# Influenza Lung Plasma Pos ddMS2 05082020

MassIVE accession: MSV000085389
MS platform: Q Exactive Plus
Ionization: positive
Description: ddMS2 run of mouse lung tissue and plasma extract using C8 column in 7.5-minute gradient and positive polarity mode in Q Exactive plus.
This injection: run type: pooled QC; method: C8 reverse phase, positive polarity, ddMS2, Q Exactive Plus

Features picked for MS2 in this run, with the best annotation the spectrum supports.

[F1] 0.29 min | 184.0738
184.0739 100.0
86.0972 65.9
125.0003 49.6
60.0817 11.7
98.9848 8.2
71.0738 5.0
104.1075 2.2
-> Neutral losses: C3H9N (trimethylamine) to 125.0003, H3O4P (phosphoric acid) to 86.0972. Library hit: Phosphocholine; C5H14NO4P; [M+H]+; C[N+](C)(C)CCOP(=O)([O-])O.

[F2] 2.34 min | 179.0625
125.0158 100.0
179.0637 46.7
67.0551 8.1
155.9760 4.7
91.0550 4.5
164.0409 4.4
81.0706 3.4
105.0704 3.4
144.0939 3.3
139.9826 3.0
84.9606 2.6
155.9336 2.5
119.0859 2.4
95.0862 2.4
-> The ion is C11H12Cl+. Possibly formed in the source.

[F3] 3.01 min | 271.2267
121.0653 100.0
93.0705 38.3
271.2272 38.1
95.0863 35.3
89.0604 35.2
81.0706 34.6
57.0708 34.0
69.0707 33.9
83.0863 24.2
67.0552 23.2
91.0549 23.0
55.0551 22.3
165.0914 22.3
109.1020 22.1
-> Main product ions: 121.0653 C8H9O+, 95.0863 C7H11+, 93.0705 C7H9+, 81.0706 C6H9+. Best ion formula, uncertain: C16H31O3+.

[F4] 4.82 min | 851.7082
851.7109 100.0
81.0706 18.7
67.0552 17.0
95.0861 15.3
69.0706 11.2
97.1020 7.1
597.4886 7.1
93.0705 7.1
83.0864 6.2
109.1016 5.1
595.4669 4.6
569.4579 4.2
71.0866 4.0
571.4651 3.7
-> Main product ions: 95.0861 C7H11+, 81.0706 C6H9+, 69.0706 C5H9+, 67.0552 C5H7+. Likely formula C53H96O6 ([M+Na]+, ion C53H96NaO6+).
